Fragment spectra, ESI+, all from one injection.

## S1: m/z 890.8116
- (67.055 22%) (C5H7+)
- (69.071 27%) (C5H9+)
- (71.086 18%) (C5H11+)
- (79.055 8%) (C6H7+)
- (81.071 33%) (C6H9+)
- (83.086 27%) (C6H11+)
- (85.102 11%) (C6H13+)
- (93.071 8%) (C7H9+)
- (95.086 39%) (C7H11+)
- (96.090 2%)
- (97.102 18%) (C7H13+)
- (107.086 7%) (C8H11+)
- (109.102 21%) (C8H13+)
- (111.117 7%) (C8H15+)
- (121.102 14%) (C9H13+)
- (123.117 7%) (C9H15+)
- (135.117 13%) (C10H15+)
- (137.132 2%)
- (149.133 6%) (C11H17+)
- (163.148 2%)
- (247.241 4%)
- (265.252 6%) (C18H33O+)
- (339.290 2%)
- (577.519 9%) (C37H69O4+)
- (578.521 2%)
- (589.520 5%) (C38H69O4+)
- (591.535 100%) (C38H71O4+)
- (592.539 23%)
- (593.551 2%)
- (603.536 50%) (C39H71O4+)
- (604.540 12%)
- (605.548 2%)
- (617.550 10%) (C40H73O4+)
- (618.552 3%)
- (890.813 3%) (C56H108NO6+ precursor)
ID: Likely formula C56H104O6 ([M+NH4]+, ion C56H108NO6+). Class: Glycerolipids. Confidence 1.00. Retention 16.8 min.

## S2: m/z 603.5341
- (55.055 16%) (C4H7+)
- (57.071 9%) (C4H9+)
- (67.055 35%) (C5H7+)
- (67.060 4%)
- (69.071 42%) (C5H9+)
- (71.086 6%) (C5H11+)
- (79.055 10%) (C6H7+)
- (81.071 39%) (C6H9+)
- (83.086 37%) (C6H11+)
- (85.066 1%)
- (85.102 2%) (C6H13+)
- (91.932 1%)
- (93.071 16%) (C7H9+)
- (95.086 48%) (C7H11+)
- (97.066 2%)
- (97.102 22%) (C7H13+)
- (107.086 11%) (C8H11+)
- (109.102 23%) (C8H13+)
- (111.081 4%) (C7H11O+)
- (111.117 5%) (C8H15+)
- (121.102 19%) (C9H13+)
- (123.117 8%) (C9H15+)
- (135.117 14%) (C10H15+)
- (149.133 6%) (C11H17+)
- (163.148 2%)
- (247.242 1%)
- (265.252 7%) (C18H33O+)
- (603.536 100%) (C39H71O4+ precursor)
ID: The ion is C39H71O4+. Class: Glycerolipids. Confidence 1.00. Retention 16.7 min.

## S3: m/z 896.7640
- (67.055 47%) (C5H7+)
- (69.071 15%) (C5H9+)
- (79.055 14%) (C6H7+)
- (81.071 52%) (C6H9+)
- (83.086 8%) (C6H11+)
- (91.055 9%) (C7H7+)
- (91.932 4%)
- (93.070 19%) (C7H9+)
- (95.086 43%) (C7H11+)
- (97.065 3%)
- (97.102 5%) (C7H13+)
- (105.071 5%) (C8H9+)
- (107.086 13%) (C8H11+)
- (109.102 17%) (C8H13+)
- (119.086 6%) (C9H11+)
- (121.102 10%) (C9H13+)
- (123.117 8%) (C9H15+)
- (133.101 6%) (C10H13+)
- (135.117 7%) (C10H15+)
- (137.133 3%)
- (147.117 4%)
- (149.133 5%) (C11H17+)
- (161.133 5%) (C12H17+)
- (163.149 4%)
- (175.148 3%)
- (245.226 3%)
- (261.221 3%)
- (263.238 7%) (C18H31O+)
- (337.272 4%)
- (597.488 7%) (C39H65O4+)
- (599.504 100%) (C39H67O4+)
- (600.507 26%)
- (601.520 6%) (C39H69O4+)
- (879.743 10%) (C57H99O6+ loss of NH3)
- (880.750 4%)
ID: Likely formula C57H98O6 ([M+NH4]+, ion C57H102NO6+). Class: Glycerolipids. Confidence 0.97. Retention 15.8 min.

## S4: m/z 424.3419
- (59.061 4%)
- (60.082 12%) (C3H10N+)
- (69.071 5%) (C5H9+)
- (81.071 5%) (C6H9+)
- (83.086 3%)
- (85.029 100%) (C4H5O2+)
- (88.113 98%) (C5H14N+)
- (91.931 4%)
- (95.086 3%)
- (97.102 3%)
- (144.102 4%)
- (383.204 4%)
- (424.342 84%) (C25H46NO4+ precursor)
ID: acylcarnitine; CAR 18:2; C25H45NO4; [M+H]+. Double-bond position and branching are not determined. Retention 3.4 min.

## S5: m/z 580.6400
- (51.051 5%)
- (59.061 9%)
- (62.983 5%)
- (88.113 7%) (C5H14N+)
- (91.931 58%)
- (146.900 6%)
- (167.838 7%)
- (170.983 8%)
- (254.284 66%) (C17H36N+)
- (255.287 7%)
- (282.316 69%) (C19H40N+)
- (492.554 64%) (C34H70N+ loss of C5H12O)
- (531.226 8%)
- (580.641 100%) (C39H82NO+ precursor)
ID: The ion is C39H82NO+. Confidence 0.96. Retention 17.9 min.

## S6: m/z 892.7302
- (67.055 72%) (C5H7+)
- (69.071 23%) (C5H9+)
- (71.086 8%) (C5H11+)
- (79.055 50%) (C6H7+)
- (81.071 88%) (C6H9+)
- (83.086 14%) (C6H11+)
- (88.113 6%)
- (91.055 29%) (C7H7+)
- (91.933 9%)
- (93.070 66%) (C7H9+)
- (95.086 67%) (C7H11+)
- (97.065 6%) (C6H9O+)
- (97.102 8%) (C7H13+)
- (105.070 23%) (C8H9+)
- (107.086 32%) (C8H11+)
- (109.102 31%) (C8H13+)
- (117.070 6%) (C9H9+)
- (119.086 21%) (C9H11+)
- (121.102 39%) (C9H13+)
- (123.117 14%) (C9H15+)
- (131.086 17%) (C10H11+)
- (133.102 17%) (C10H13+)
- (135.117 25%) (C10H15+)
- (145.102 12%) (C11H13+)
- (147.117 15%) (C11H15+)
- (149.133 13%) (C11H17+)
- (159.117 13%) (C12H15+)
- (161.133 11%) (C12H17+)
- (173.133 6%) (C13H17+)
- (175.148 6%) (C13H19+)
- (261.221 20%) (C18H29O+)
- (595.474 54%) (C39H63O4+)
- (596.476 11%)
- (597.489 100%) (C39H65O4+)
- (598.493 24%)
- (875.713 15%) (C57H95O6+ loss of NH3)
ID: Likely formula C57H94O6 ([M+NH4]+, ion C57H98NO6+). Class: Glycerolipids. Confidence 0.94. Retention 15.2 min.

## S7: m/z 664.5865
- (55.055 16%) (C4H7+)
- (57.034 7%) (C3H5O+)
- (57.071 12%) (C4H9+)
- (67.055 41%) (C5H7+)
- (69.071 48%) (C5H9+)
- (71.086 13%) (C5H11+)
- (81.071 75%) (C6H9+)
- (83.086 47%) (C6H11+)
- (91.931 26%)
- (93.071 30%) (C7H9+)
- (95.086 65%) (C7H11+)
- (97.102 27%) (C7H13+)
- (107.086 19%) (C8H11+)
- (109.102 30%) (C8H13+)
- (111.117 6%) (C8H15+)
- (121.101 19%) (C9H13+)
- (123.117 13%) (C9H15+)
- (135.117 21%) (C10H15+)
- (327.078 12%)
- (337.273 35%) (C21H37O3+)
- (339.290 100%) (C21H39O3+)
- (340.294 8%)
- (365.305 75%) (C23H41O3+)
- (366.307 6%)
- (367.322 47%) (C23H43O3+)
- (369.355 7%)
- (383.141 8%)
- (384.142 6%)
- (439.206 13%)
- (495.267 23%)
- (496.271 24%)
- (607.393 6%)
- (608.398 19%)
- (629.551 84%) (C41H73O4+ loss of H2O + NH3)
- (630.554 27%)
- (647.560 14%) (C41H75O5+ loss of NH3)
ID: Lipid: DG 38:3 (C41H74O5, [M+NH4]+). Only the total of carbons and double bonds is known. Retention 14.0 min.

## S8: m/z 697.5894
- (59.061 7%)
- (91.932 2%)
- (95.086 1%) (C7H11+)
- (99.969 1%)
- (103.037 1%)
- (105.019 1%)
- (109.101 2%) (C8H13+)
- (134.050 1%)
- (147.117 2%) (C11H15+)
- (149.134 1%) (C11H17+)
- (161.132 1%) (C12H17+)
- (215.178 1%)
- (225.043 5%)
- (239.094 2%)
- (299.062 1%)
- (329.246 15%) (C20H34NaO2+)
- (369.122 2%)
- (369.354 2%) (C27H45+)
- (420.713 1%)
- (697.589 100%) (C47H78NaO2+ precursor)
ID: [M+Na]+ of CE 20:3, C47H78O2. Confidence 0.92. Retention 16.9 min.

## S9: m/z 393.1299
- (57.071 3%)
- (71.086 5%) (C5H11+)
- (89.060 3%)
- (91.934 4%)
- (95.025 9%) (C4H3N2O+)
- (102.128 3%)
- (105.070 19%) (C8H9+)
- (113.035 100%) (C4H5N2O2+)
- (149.024 34%) (C8H5O3+)
- (150.027 16%)
- (167.034 3%)
- (217.097 2%)
- (253.045 4%)
- (271.056 3%)
- (376.260 10%)
ID: Likely formula C18H20N2O8 ([M+H]+, ion C18H21N2O8+). Confidence 0.94. Retention 1.6 min.
Structure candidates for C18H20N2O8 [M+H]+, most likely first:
CC(c1ccccc1)n1cncc1C(=O)OC1OC(C(=O)O)C(O)C(O)C1O (in silico), p=0.14
other, p=0.86

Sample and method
Organism: Homo sapiens
Acquired on: Q-Exactive
Preparation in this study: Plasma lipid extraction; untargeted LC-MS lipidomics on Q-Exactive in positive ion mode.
Material: plasma
Method: positive mode LC-MS, Q-Exactive
Clinical group: early-stage lung cancer
Project: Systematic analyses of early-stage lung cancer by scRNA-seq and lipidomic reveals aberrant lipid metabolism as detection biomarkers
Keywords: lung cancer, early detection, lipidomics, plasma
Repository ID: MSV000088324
